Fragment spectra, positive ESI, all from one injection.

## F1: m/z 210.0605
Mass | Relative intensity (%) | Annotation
68.9977 | 22 | C3HO2+
70.0406 | 10 | 
84.0450 | 27 | 
111.0080 | 11 | C5H3O3+
126.0299 | 16 | 
129.0183 | 51 | C5H5O4+
139.0025 | 18 | 
141.0407 | 24 | C3H9O6+
147.0288 | 15 | C5H7O5+
157.0132 | 29 | C6H5O5+
164.0297 | 26 | 
169.0356 | 100 | C4H9O7+
176.9805 | 26 | 
186.9650 | 16 | 
Annotation: Ion formula C6H12NO7+; adduct and structure open. Confidence 1.00. Retention 331 s.

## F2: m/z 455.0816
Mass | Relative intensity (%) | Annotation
55.0549 | 10 | C4H7+
61.0114 | 14 | C2H5S+
71.9909 | 34 | C2H2NS+
85.0112 | 7 | C4H5S+
85.0290 | 8 | C4H5O2+
87.0268 | 28 | C4H7S+
98.0605 | 6 | C5H8NO+
103.0581 | 6 | C5H11S+
114.0375 | 5 | C5H8NS+
128.0530 | 15 | C6H10NS+
130.0323 | 6 | C5H8NOS+
132.0479 | 74 | C5H10NOS+
196.0462 | 100 | 
216.8476 | 5 | 
Annotation: [M+NH4]+, C12H23NO10S3, CS(=O)CCCCC(=NOS(=O)(=O)O)SC1OC(CO)C(O)C(O)C1O, Glucoraphanin [level 2]. (Organooxygen compounds). Retention 329 s.

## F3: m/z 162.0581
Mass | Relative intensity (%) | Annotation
55.0549 | 37 | C4H7+
56.0502 | 14 | C3H6N+
56.9655 | 6 | 
62.9906 | 53 | CH3OS+
74.0607 | 32 | C3H8NO+
81.0011 | 100 | CH5O2S+
82.0657 | 29 | C5H8N+
84.9603 | 91 | 
100.0761 | 9 | C5H10NO+
102.0554 | 12 | C4H8NO2+
102.9706 | 13 | 
120.0657 | 22 | 
126.0550 | 6 | C6H8NO2+
162.0585 | 28 | precursor
Annotation: Likely formula C6H11NO2S ([M+H]+, ion C6H12NO2S+). Likely class: Sulfonyls. Confidence 0.94. Retention 332 s.

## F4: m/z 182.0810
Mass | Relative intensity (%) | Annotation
77.0391 | 2 | C6H5+ phenyl
91.0548 | 96 | C7H7+ benzyl/tropylium
95.0497 | 37 | C6H7O+ from *c1ccc(O)cc1
107.0495 | 5 | C7H7O+ hydroxybenzyl
109.0652 | 2 | C7H9O+ from *Cc1ccc(O)cc1
118.0654 | 3 | C8H8N+
119.0494 | 52 | C8H7O+
123.0443 | 53 | C7H7O2+
136.0758 | 100 | C8H10NO+ tyrosine immonium
147.0441 | 16 | C9H7O2+
165.0546 | 44 | C9H9O3+
182.0811 | 4 | precursor
Annotation: Tyrosine, C9H11NO3, [M+H]+, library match (level 2). SMILES NC(Cc1ccc(O)cc1)C(=O)O. Compound class: Carboxylic acids and derivatives. Retention 332 s.

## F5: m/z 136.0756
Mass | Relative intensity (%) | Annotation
65.0392 | 4 | 
91.0548 | 100 | C7H7+
107.0495 | 9 | C7H7O+
118.0654 | 3 | 
119.0355 | 3 | 
119.0494 | 20 | C8H7O+
136.0758 | 27 | precursor
Annotation: Ion formula C8H10NO+; adduct and structure open. Possibly formed in the source. Confidence 1.00. Retention 334 s.

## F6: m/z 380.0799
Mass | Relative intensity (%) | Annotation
168.0454 | 20 | 
184.0403 | 13 | 
200.0175 | 11 | 
218.0281 | 100 | 
316.0826 | 6 | C11H19NNaO6S+
380.0808 | 19 | precursor
Annotation: Likely formula C12H23NO7S2 ([M+Na]+, ion C12H23NNaO7S2+). Likely class: Organooxygen compounds. Confidence 0.99. Retention 328 s.
Possible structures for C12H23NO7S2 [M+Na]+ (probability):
  CS(=O)CCCCC(=NO)SC1OC(CO)C(O)C(O)C1O 0.47
  other 0.53

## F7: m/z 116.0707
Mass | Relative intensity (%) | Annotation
56.0501 | 9 | C3H6N+
56.9655 | 35 | 
57.0341 | 6 | C3H5O+
70.0658 | 100 | C4H8N+
71.0133 | 5 | C3H3O2+
71.0498 | 15 | C4H7O+
74.0243 | 17 | C2H4NO2+
74.0606 | 17 | C3H8NO+
75.0266 | 16 | 
88.0762 | 14 | C4H10NO+
93.0370 | 39 | 
98.0604 | 7 | C5H8NO+
99.0445 | 7 | C5H7O2+
116.0709 | 26 | precursor
Annotation: Likely formula C5H9NO2 ([M+H]+, ion C5H10NO2+). Confidence 0.95. Retention 275 s.
Possible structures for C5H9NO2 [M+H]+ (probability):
  Allylglycine, C=CCC(N)C(=O)O 0.08
  Proline, O=C(O)C1CCCN1 0.08
  3-amino-5-methyloxolan-2-one, CC1CC(N)C(=O)O1 0.04
  other 0.80

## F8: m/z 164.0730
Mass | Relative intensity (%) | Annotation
55.0549 | 26 | C4H7+
56.9655 | 10 | 
57.0706 | 20 | C4H9+
61.0113 | 10 | C2H5S+
64.9864 | 8 | 
70.0658 | 27 | C4H8N+
82.9969 | 12 | 
91.0547 | 6 | 
100.0248 | 8 | 
100.0762 | 100 | C5H10NO+
118.0688 | 12 | C5H12NS+
119.0528 | 39 | C5H11OS+
133.0319 | 11 | C5H9O2S+
147.0475 | 62 | C6H11O2S+
Annotation: Ion formula C6H14NO2S+; adduct and structure open. Likely class: Carboxylic acids and derivatives. Confidence 1.00. Retention 333 s.

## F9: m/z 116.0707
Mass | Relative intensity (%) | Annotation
56.9655 | 72 | 
70.0658 | 100 | C4H8N+
71.0497 | 21 | C4H7O+
74.0242 | 18 | C2H4NO2+
74.0606 | 18 | C3H8NO+
74.9361 | 6 | 
74.9381 | 17 | 
75.0267 | 25 | 
84.0449 | 8 | C4H6NO+
88.0762 | 16 | C4H10NO+
93.0371 | 58 | 
98.0605 | 7 | C5H8NO+
99.0444 | 7 | C5H7O2+
116.0709 | 42 | precursor
Annotation: Likely formula C5H9NO2 ([M+H]+, ion C5H10NO2+). Confidence 0.95. Retention 302 s.
Possible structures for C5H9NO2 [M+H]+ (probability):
  Allylglycine, C=CCC(N)C(=O)O 0.08
  Proline, O=C(O)C1CCCN1 0.08
  3-amino-5-methyloxolan-2-one, CC1CC(N)C(=O)O1 0.04
  other 0.80

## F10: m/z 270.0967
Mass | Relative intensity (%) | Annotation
57.0342 | 3 | 
71.0498 | 13 | C4H7O+
80.0501 | 5 | C5H6N+
85.0290 | 12 | C4H5O2+
96.0449 | 4 | 
124.0395 | 100 | C6H6NO2+
Annotation: Ion formula C12H16NO6+; adduct and structure open. Confidence 0.99. Retention 330 s.
Possible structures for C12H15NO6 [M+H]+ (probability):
  CC1OC([n+]2cccc(C(=O)[O-])c2)C(O)C(O)C1O (in silico) 0.14
  CC1OC(OC(=O)c2cccnc2)C(O)C(O)C1O 0.07
  other 0.79

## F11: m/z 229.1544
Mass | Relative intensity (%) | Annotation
56.9655 | 2 | 
58.0658 | 8 | C3H8N+
59.0736 | 2 | 
60.0815 | 5 | C3H10N+
68.0501 | 2 | 
70.0658 | 66 | C4H8N+
84.0814 | 2 | 
96.0812 | 6 | C6H10N+
114.0553 | 5 | C5H8NO2+
114.0918 | 3 | C6H12NO+
116.0709 | 2 | 
124.0760 | 3 | C7H10NO+
142.0863 | 34 | C7H12NO2+
229.1547 | 100 | precursor
Annotation: Ion formula C11H21N2O3+; adduct and structure open. Likely class: Carboxylic acids and derivatives. Confidence 0.99. Retention 332 s.
Possible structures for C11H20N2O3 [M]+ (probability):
  Tmap, CC(C(=O)N1CCCC1C(=O)[O-])[N+](C)(C)C 0.30
  other 0.70

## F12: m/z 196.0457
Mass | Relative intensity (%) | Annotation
55.0549 | 21 | C4H7+
58.9957 | 3 | 
61.0113 | 15 | C2H5S+
71.9909 | 76 | C2H2NS+
82.0657 | 3 | 
85.0112 | 8 | C4H5S+
87.0268 | 29 | C4H7S+
89.0424 | 4 | 
102.0374 | 3 | 
103.0579 | 3 | 
114.0374 | 4 | C5H8NS+
128.0528 | 5 | C6H10NS+
130.0322 | 4 | 
132.0479 | 100 | C5H10NOS+
Annotation: Likely formula C6H13NO2S2 ([M+H]+, ion C6H14NO2S2+). Confidence 0.99. Retention 324 s.

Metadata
Source: Arabidopsis thaliana
MS platform: Q Exactive
Setting: far-red enriched light
Extract: methanol-water (1:1)
Method: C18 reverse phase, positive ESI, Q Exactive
Material: leaves
Treatment: wounding
Time: 3 h after wounding
Genotype: wild type (Col)
Title: Athaliana WT mutant 0-6h positive mode
